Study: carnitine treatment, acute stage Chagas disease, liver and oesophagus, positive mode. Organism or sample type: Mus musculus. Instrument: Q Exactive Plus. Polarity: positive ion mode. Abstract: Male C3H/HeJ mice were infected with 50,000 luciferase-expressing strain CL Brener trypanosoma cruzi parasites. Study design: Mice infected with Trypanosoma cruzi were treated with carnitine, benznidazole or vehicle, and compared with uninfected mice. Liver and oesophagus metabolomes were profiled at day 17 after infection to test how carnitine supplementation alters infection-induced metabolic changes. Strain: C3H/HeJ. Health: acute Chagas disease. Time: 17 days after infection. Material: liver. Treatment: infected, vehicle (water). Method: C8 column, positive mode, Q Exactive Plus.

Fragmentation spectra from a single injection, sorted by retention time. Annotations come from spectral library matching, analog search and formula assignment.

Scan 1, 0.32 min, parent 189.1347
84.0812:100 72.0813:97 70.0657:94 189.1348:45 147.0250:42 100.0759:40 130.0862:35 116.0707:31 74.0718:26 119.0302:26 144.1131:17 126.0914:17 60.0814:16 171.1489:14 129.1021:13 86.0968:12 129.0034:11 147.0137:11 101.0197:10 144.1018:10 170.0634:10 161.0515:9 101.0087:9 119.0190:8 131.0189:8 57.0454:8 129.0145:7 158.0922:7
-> Composition C7H17N4O2+; not identified further. Likely class: Carboxylic acids and derivatives.

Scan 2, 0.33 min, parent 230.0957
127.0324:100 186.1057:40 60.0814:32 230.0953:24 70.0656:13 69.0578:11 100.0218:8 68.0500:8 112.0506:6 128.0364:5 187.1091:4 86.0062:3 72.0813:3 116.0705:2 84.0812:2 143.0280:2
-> Putatively Ergothioneine (C9H15N3O2S, [M+H]+): C[N+](C)(C)C(Cc1c[nH]c(=S)[nH]1)C(=O)[O-] Isomers are not excluded.

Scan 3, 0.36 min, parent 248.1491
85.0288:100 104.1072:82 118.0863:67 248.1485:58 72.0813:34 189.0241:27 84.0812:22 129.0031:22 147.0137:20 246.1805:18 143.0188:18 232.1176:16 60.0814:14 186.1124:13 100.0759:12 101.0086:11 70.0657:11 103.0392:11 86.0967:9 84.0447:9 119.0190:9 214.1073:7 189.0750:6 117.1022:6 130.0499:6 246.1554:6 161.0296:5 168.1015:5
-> [M+H]+ of CAR 4:0;O, C11H21NO5 (rule-based lipid annotation). Only the carbons, unsaturation and extra oxygens of the chain are known.

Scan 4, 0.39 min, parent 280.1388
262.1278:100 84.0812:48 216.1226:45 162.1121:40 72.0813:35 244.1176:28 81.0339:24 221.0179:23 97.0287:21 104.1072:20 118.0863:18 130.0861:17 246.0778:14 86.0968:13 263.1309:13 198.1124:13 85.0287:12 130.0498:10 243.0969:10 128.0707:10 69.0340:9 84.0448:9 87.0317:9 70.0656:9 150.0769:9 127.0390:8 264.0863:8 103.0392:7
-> Likely formula C11H21NO7 ([M+H]+, ion C11H22NO7+).
Possible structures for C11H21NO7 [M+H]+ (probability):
N-(1-Deoxy-1-fructosyl)valine, CC(C)C(NCC1(O)OC(CO)C(O)C1O)C(=O)O 0.07
CC(C)C(N)C(=O)OCC(=O)C(O)C(O)C(O)CO 0.07
N-(1-deoxy-fructopyranos-1-yl)-valine betaine, CC(C)C(NCC1(O)OCC(O)C(O)C1O)C(=O)O 0.07
CC(C)C(NCC(=O)C(O)C(O)C(O)CO)C(=O)O 0.06
CC(C)C(N)C(=O)OCC1(O)OC(CO)C(O)C1O 0.03
not listed 0.70

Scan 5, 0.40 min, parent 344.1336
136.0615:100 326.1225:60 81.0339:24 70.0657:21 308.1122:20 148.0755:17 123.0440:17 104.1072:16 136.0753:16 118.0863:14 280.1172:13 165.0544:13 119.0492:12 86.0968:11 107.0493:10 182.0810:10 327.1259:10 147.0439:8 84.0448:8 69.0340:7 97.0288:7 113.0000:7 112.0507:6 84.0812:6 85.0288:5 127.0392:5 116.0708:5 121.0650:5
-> Formula only (level 4): C15H21NO8, [M+H]+.

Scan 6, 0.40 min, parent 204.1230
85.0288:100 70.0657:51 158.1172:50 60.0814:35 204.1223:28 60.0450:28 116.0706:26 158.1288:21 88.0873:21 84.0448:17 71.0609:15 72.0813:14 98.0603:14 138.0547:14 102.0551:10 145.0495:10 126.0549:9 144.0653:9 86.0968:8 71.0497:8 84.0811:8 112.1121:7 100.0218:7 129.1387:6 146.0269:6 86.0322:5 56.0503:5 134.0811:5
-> Composition C9H18NO4+; not identified further.

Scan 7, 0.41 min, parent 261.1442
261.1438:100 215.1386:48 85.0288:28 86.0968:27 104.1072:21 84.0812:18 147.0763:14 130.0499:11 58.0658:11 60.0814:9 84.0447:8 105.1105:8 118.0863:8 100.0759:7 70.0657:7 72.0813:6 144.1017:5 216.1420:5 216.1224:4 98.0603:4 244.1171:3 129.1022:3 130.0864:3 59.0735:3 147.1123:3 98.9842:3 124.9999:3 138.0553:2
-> Composition C11H21N2O5+; not identified further. Likely class: Carboxylic acids and derivatives.
Possible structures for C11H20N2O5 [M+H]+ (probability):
gamma-Glu-Ile, CCC(C)C(NC(=O)CCC(N)C(=O)O)C(=O)O 0.11
gamma-Glutamylleucine, CC(C)CC(NC(=O)CCC(N)C(=O)O)C(=O)O 0.05
not listed 0.84

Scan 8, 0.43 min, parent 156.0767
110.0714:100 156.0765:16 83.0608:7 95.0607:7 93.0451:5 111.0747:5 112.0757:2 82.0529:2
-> [M+H]+, C6H9N3O2, NC(Cc1cnc[nH]1)C(=O)O, histidine [level 2]. Class: Organic acids and derivatives / Carboxylic acids and derivatives.

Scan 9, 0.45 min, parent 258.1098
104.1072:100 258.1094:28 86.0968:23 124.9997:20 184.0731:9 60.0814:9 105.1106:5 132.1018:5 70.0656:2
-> No confident match or formula.

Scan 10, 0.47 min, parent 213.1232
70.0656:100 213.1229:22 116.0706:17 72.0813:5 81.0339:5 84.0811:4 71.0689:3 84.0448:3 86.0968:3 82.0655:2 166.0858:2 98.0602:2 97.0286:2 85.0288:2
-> Composition C10H17N2O3+; not identified further. Likely class: Carboxylic acids and derivatives.

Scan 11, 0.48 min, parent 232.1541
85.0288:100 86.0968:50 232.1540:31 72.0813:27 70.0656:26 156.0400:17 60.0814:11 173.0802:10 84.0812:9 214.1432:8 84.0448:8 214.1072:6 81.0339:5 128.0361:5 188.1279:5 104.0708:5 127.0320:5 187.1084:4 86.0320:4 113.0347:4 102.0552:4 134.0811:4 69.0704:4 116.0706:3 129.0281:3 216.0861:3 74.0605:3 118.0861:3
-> acylcarnitine; CAR 4:0; C11H21NO4; [M+H]+. Branching and the place of the chain on the backbone are not determined.

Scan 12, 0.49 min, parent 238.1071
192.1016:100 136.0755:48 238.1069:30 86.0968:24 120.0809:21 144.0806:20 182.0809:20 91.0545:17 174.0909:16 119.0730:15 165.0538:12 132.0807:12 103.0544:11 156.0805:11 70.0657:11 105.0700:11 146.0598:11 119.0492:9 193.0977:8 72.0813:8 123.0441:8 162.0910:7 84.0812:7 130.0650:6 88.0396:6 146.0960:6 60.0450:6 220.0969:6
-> Likely formula C12H15NO4 ([M+H]+, ion C12H16NO4+). Likely class: Carboxylic acids and derivatives.
Possible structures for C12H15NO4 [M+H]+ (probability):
O=CC(CO)NC(Cc1ccccc1)C(=O)O (in silico) 0.12
not listed 0.88
